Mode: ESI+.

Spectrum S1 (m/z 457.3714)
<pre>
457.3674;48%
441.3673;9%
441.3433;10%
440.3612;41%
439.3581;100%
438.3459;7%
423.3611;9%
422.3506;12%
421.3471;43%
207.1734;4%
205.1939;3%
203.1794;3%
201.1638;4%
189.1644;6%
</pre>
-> Ion C30H49O3+, likely [M+H]+ of C30H48O3; structure open. Confidence 0.94. It comes off at 749 s.
Assigned peaks: 201.1638 = C15H21+ | 421.3471 = C30H45O+ (loss of 2 H2O) | 439.3581 = C30H47O2+ (loss of H2O) | 457.3674 = C30H49O3+ precursor
Structure candidates for C30H48O3 [M+H]+, most likely first: Bryonolic acid, CC1(C(=O)O)CCC2(C)CCC3(C)C4=C(CCC3(C)C2C1)C1(C)CCC(O)C(C)(C)C1CC4: 0.22 | Beta-Peltoboykinolic Acid, CC1(C)CCC2(C)CCC3(C(=O)O)C(=CCC4C5(C)CCC(O)C(C)(C)C5CCC43C)C2C1: 0.11 | Polpunonic acid, CC1C(=O)CCC2C1(C)CCC1C2(C)CCC2(C)C3CC(C)(C(=O)O)CCC3(C)CCC12C: 0.07 | Katonic acid, CC1(C(=O)O)CCC2(C)CCC3(C)C(=CCC4C5(C)CCC(O)C(C)(C)C5CCC43C)C2C1: 0.05 | not listed: 0.55

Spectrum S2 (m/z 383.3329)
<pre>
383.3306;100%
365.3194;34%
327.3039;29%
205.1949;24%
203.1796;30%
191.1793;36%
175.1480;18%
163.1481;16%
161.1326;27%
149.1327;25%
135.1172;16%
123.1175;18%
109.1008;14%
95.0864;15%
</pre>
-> Composition C27H43O+; not identified further. Confidence 0.99. It comes off at 743 s.
Assigned peaks: 95.0864 = C7H11+ | 109.1008 = C8H13+ | 205.1949 = C15H25+ (loss of C12H18O) | 327.3039 = C24H39+ (loss of C3H4O) | 365.3194 = C27H41+ (loss of H2O) | 383.3306 = C27H43O+ precursor

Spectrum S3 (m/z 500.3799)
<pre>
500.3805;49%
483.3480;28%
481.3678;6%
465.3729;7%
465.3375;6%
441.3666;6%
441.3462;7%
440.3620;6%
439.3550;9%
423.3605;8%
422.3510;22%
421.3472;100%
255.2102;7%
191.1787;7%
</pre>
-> Unassigned. It comes off at 739 s.

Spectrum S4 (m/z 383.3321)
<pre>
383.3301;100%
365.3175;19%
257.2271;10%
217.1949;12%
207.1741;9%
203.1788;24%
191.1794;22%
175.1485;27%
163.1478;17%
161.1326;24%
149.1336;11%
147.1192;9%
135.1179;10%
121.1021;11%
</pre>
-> Composition C27H43O+; not identified further. Confidence 0.99. It comes off at 740 s.
Assigned peaks: 207.1741 = C14H23O+ (loss of C13H20) | 217.1949 = C16H25+ (loss of C11H18O) | 257.2271 = C19H29+ (loss of C8H14O) | 383.3301 = C27H43O+ precursor

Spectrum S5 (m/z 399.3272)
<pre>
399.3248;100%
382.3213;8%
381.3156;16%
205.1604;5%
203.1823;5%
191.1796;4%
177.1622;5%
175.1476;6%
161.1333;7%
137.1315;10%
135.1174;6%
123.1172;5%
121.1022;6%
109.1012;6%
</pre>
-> Composition C27H43O2+; not identified further. Confidence 0.97. It comes off at 737 s.
Assigned peaks: 109.1012 = C8H13+ | 137.1315 = C10H17+ | 381.3156 = C27H41O+ (loss of H2O) | 399.3248 = C27H43O2+ precursor

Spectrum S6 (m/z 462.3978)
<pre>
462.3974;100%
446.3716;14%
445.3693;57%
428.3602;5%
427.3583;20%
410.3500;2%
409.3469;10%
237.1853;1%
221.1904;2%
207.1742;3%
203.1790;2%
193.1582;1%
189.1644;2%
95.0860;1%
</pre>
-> Composition C29H52NO3+; not identified further. Confidence 1.00. It comes off at 744 s.
Assigned peaks: 207.1742 = C14H23O+ | 409.3469 = C29H45O+ (loss of 2 H2O + NH3) | 427.3583 = C29H47O2+ (loss of H2O + NH3) | 445.3693 = C29H49O3+ (loss of NH3) | 462.3974 = C29H52NO3+ precursor

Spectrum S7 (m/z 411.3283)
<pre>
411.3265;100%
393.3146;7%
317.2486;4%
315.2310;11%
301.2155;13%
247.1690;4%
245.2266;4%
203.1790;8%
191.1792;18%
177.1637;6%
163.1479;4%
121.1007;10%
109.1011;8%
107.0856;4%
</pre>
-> Composition C28H43O2+; not identified further. Confidence 1.00. It comes off at 734 s.
Assigned peaks: 107.0856 = C8H11+ | 109.1011 = C8H13+ | 177.1637 = C13H21+ | 245.2266 = C18H29+ (loss of C10H14O2) | 247.1690 = C16H23O2+ (loss of C12H20) | 301.2155 = C20H29O2+ (loss of C8H14) | 315.2310 = C21H31O2+ (loss of C7H12) | 317.2486 = C21H33O2+ (loss of C7H10) | 393.3146 = C28H41O+ (loss of H2O) | 411.3265 = C28H43O2+ precursor

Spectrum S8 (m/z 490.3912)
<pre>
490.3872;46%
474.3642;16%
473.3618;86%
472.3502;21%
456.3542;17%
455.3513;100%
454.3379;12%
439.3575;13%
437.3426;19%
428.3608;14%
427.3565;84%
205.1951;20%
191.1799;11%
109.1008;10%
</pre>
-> Composition C30H52NO4+; not identified further. Confidence 1.00. It comes off at 738 s.
Assigned peaks: 109.1008 = C8H13+ | 205.1951 = C15H25+ | 427.3565 = C29H47O2+ (loss of CH5NO2) | 437.3426 = C30H45O2+ (loss of 2 H2O + NH3) | 455.3513 = C30H47O3+ (loss of H2O + NH3) | 473.3618 = C30H49O4+ (loss of NH3) | 490.3872 = C30H52NO4+ precursor

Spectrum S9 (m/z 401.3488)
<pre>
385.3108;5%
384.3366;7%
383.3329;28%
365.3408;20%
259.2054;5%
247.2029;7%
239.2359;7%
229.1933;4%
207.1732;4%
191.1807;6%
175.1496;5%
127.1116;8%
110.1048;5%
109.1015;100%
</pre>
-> No annotation. It comes off at 747 s.

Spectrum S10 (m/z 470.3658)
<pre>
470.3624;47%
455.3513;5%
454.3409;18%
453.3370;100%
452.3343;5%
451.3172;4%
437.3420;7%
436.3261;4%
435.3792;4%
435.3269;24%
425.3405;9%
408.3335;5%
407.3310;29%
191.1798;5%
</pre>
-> Ion C30H48NO3+, likely [M+NH4]+ of C30H44O3; structure open. Confidence 0.94. It comes off at 732 s.
Assigned peaks: 407.3310 = C29H43O+ (loss of CH5NO2) | 425.3405 = C29H45O2+ (loss of CH3NO) | 435.3269 = C30H43O2+ (loss of H2O + NH3) | 453.3370 = C30H45O3+ (loss of NH3) | 470.3624 = C30H48NO3+ precursor

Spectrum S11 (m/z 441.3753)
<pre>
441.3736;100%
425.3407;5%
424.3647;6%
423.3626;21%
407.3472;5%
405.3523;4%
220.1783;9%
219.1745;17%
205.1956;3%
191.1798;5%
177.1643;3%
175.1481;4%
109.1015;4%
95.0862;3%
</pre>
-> Ion C30H49O2+, likely [M+H]+ of C30H48O2; structure open. Confidence 0.92. It comes off at 734 s.
Assigned peaks: 95.0862 = C7H11+ | 109.1015 = C8H13+ | 177.1643 = C13H21+ | 205.1956 = C15H25+ | 219.1745 = C15H23O+ | 405.3523 = C30H45+ (loss of 2 H2O) | 423.3626 = C30H47O+ (loss of H2O) | 425.3407 = C29H45O2+ (loss of CH4) | 441.3736 = C30H49O2+ precursor

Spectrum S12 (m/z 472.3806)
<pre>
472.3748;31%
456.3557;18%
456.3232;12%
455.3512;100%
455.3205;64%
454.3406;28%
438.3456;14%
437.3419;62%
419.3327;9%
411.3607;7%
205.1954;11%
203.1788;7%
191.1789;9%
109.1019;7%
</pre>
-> Ion C30H50NO3+, likely [M+NH4]+ of C30H46O3; structure open. Confidence 0.93. It comes off at 735 s.
Assigned peaks: 109.1019 = C8H13+ | 205.1954 = C15H25+ | 411.3607 = C29H47O+ (loss of CH3NO2) | 419.3327 = C30H43O+ (loss of 2 H2O + NH3) | 437.3419 = C30H45O2+ (loss of H2O + NH3) | 455.3512 = C30H47O3+ (loss of NH3) | 472.3748 = C30H50NO3+ precursor

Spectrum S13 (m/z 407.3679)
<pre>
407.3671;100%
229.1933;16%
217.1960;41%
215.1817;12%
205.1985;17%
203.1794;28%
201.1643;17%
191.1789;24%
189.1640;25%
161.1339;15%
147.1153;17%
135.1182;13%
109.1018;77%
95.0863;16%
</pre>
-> Composition C30H47+; not identified further. Confidence 0.96. It comes off at 745 s.
Assigned peaks: 95.0863 = C7H11+ | 109.1018 = C8H13+ | 201.1643 = C15H21+ | 217.1960 = C16H25+ (loss of C14H22) | 407.3671 = C30H47+ precursor
Structure candidates for C30H50O2 [M+H-2H2O]+, most likely first: Betulin, C=C(C)C1CCC2(CO)CCC3(C)C(CCC4C5(C)CCC(O)C(C)(C)C5CCC43C)C12: 0.13 | not listed: 0.87

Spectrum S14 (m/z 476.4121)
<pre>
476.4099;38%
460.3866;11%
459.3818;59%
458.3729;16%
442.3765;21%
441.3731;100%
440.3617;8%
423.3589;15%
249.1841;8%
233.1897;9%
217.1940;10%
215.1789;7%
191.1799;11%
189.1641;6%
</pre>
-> Composition C30H54NO3+; not identified further. Confidence 1.00. It comes off at 735 s.
Assigned peaks: 215.1789 = C16H23+ | 217.1940 = C16H25+ | 233.1897 = C16H25O+ | 249.1841 = C16H25O2+ | 441.3731 = C30H49O2+ (loss of H2O + NH3) | 458.3729 = C30H50O3+• | 459.3818 = C30H51O3+ (loss of NH3) | 476.4099 = C30H54NO3+ precursor

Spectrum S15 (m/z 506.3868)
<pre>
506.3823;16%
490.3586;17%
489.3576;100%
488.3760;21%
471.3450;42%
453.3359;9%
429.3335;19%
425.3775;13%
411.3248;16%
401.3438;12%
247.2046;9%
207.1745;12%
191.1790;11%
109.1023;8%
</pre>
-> Composition C30H52NO5+; not identified further. Confidence 0.97. It comes off at 740 s.
Assigned peaks: 207.1745 = C14H23O+ | 247.2046 = C17H27O+ | 401.3438 = C27H45O2+ (loss of C3H7NO3) | 411.3248 = C28H43O2+ (loss of C2H9NO3) | 453.3359 = C30H45O3+ (loss of 2 H2O + NH3) | 471.3450 = C30H47O4+ (loss of H2O + NH3) | 488.3760 = C30H50NO4+ (loss of H2O) | 489.3576 = C30H49O5+ (loss of NH3) | 506.3823 = C30H52NO5+ precursor

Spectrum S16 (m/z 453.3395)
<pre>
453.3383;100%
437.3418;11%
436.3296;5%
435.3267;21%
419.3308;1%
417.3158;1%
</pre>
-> Composition C30H45O3+; not identified further. Confidence 0.96. It comes off at 741 s.
Assigned peaks: 435.3267 = C30H43O2+ (loss of H2O) | 453.3383 = C30H45O3+ precursor

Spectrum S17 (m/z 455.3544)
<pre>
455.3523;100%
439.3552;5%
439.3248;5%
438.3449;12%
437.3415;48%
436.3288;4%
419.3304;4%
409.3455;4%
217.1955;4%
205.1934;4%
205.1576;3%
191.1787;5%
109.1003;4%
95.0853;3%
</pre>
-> Composition C30H47O3+; not identified further. Confidence 1.00. It comes off at 732 s.
Assigned peaks: 95.0853 = C7H11+ | 109.1003 = C8H13+ | 205.1576 = C14H21O+ | 217.1955 = C16H25+ | 409.3455 = C29H45O+ (loss of CH2O2) | 419.3304 = C30H43O+ (loss of 2 H2O) | 437.3415 = C30H45O2+ (loss of H2O) | 455.3523 = C30H47O3+ precursor

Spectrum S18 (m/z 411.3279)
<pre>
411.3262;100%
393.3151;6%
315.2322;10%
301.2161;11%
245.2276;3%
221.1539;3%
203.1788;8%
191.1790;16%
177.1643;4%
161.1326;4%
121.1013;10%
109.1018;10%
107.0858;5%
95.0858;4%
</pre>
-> Composition C28H43O2+; not identified further. Confidence 1.00. It comes off at 733 s.
Assigned peaks: 95.0858 = C7H11+ | 107.0858 = C8H11+ | 109.1018 = C8H13+ | 177.1643 = C13H21+ | 221.1539 = C14H21O2+ (loss of C14H22) | 245.2276 = C18H29+ (loss of C10H14O2) | 301.2161 = C20H29O2+ (loss of C8H14) | 315.2322 = C21H31O2+ (loss of C7H12) | 393.3151 = C28H41O+ (loss of H2O) | 411.3262 = C28H43O2+ precursor

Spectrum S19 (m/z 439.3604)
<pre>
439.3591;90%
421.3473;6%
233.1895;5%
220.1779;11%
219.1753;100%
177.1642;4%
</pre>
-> Composition C30H47O2+; not identified further. Confidence 1.00. It comes off at 736 s.
Assigned peaks: 177.1642 = C13H21+ | 219.1753 = C15H23O+ | 233.1895 = C16H25O+ | 421.3473 = C30H45O+ (loss of H2O) | 439.3591 = C30H47O2+ precursor

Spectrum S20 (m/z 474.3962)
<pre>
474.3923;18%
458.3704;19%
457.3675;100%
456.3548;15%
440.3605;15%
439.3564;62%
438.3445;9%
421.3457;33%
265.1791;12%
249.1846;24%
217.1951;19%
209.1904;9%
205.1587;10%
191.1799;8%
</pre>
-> Composition C30H52NO3+; not identified further. Confidence 1.00. It comes off at 732 s.
Assigned peaks: 205.1587 = C14H21O+ | 209.1904 = C14H25O+ | 217.1951 = C16H25+ | 249.1846 = C16H25O2+ | 265.1791 = C16H25O3+ | 421.3457 = C30H45O+ (loss of 2 H2O + NH3) | 439.3564 = C30H47O2+ (loss of H2O + NH3) | 457.3675 = C30H49O3+ (loss of NH3) | 474.3923 = C30H52NO3+ precursor

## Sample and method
Source given for the study: eudicotyledons
Instrument: Maxis II q-TOF
Preparation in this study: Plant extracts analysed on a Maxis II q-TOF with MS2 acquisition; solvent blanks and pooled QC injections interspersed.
Title: Various plant parts
